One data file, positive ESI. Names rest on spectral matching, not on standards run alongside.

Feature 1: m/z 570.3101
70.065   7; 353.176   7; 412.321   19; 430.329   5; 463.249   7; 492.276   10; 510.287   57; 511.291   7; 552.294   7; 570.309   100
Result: Likely formula C29H47NO8S ([M+H]+, ion C29H48NO8S+). Class: Steroids and steroid derivatives.
Peak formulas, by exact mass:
570.309 C29H48NO8S+ precursor
510.287 C27H44NO6S+ (loss of C2H4O2)
492.276 C27H42NO5S+ (loss of C2H6O3)
463.249 C26H39O5S+
430.329 C27H44NO3+
412.321 C27H42NO2+
353.176 C19H29O4S+
70.065 C4H8N+

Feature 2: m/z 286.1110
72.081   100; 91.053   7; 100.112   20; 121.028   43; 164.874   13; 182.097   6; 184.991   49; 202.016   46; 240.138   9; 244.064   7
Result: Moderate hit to probenecid, CCCN(CCC)S(=O)(=O)c1ccc(C(=O)O)cc1; C13H19NO4S as [M+H]+. The formula is firmer than the structure. Belongs to Benzenoids > Benzene and substituted derivatives. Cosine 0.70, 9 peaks.
Peak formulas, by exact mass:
244.064 C10H14NO4S+ (loss of C3H6)
202.016 C7H8NO4S+ (loss of C6H12)
184.991 C7H5O4S+
121.028 C7H5O2+
100.112 C6H14N+
72.081 C4H10N+

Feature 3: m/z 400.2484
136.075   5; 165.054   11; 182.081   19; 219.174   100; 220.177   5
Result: Likely formula C24H33NO4 ([M+H]+, ion C24H34NO4+). Class: Carboxylic acids and derivatives.
Candidates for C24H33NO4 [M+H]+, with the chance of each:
CC(C)(C)c1cc(CNC(Cc2ccc(O)cc2)C(=O)O)cc(C(C)(C)C)c1O (in silico) 0.21
something else 0.79
Peak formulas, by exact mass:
219.174 C15H23O+
182.081 C9H12NO3+
165.054 C9H9O3+
136.075 C8H10NO+

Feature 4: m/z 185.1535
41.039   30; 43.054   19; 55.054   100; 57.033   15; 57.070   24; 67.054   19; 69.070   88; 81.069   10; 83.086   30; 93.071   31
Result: Composition C11H21O2+; not identified further.
Candidates, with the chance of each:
delta-Undecalactone, CCCCCCC1CCCC(=O)O1 as [M+H]+ 0.10
CCCCCCC1(C)CCC(=O)O1 as [M+H]+ 0.07
3S-hydroxy-undecanoic acid, CCCCCCCCC(O)CC(=O)O as [M+H-H2O]+ 0.04
11-hydroxyundecanoic acid, O=C(O)CCCCCCCCCCO as [M+H-H2O]+ 0.04
something else 0.75
Peak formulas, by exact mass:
93.071 C7H9+ (loss of C4H12O2)
83.086 C6H11+
81.069 C6H9+
69.070 C5H9+
67.054 C5H7+
57.070 C4H9+
57.033 C3H5O+
55.054 C4H7+
43.054 C3H7+
41.039 C3H5+

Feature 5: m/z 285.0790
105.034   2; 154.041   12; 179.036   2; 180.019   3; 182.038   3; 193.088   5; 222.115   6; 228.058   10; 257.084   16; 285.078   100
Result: Likely formula C16H13ClN2O ([M+H]+, ion C16H14ClN2O+). Class: Benzodiazepines.
Peak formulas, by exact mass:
285.078 C16H14ClN2O+ precursor
257.084 C15H14ClN2+ (loss of CO)
228.058 C14H11ClN+ (loss of C2H3NO)
222.115 C15H14N2+•
193.088 C14H11N+•
179.036 C9H8ClN2+
154.041 C8H9ClN+
105.034 C7H5O+

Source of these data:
Organism: Homo sapiens
Instrument: 6545 Q-TOF LC/MS
Study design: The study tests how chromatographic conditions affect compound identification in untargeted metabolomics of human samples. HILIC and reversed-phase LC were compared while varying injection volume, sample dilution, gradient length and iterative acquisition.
Dose: 30 uL injection
Study: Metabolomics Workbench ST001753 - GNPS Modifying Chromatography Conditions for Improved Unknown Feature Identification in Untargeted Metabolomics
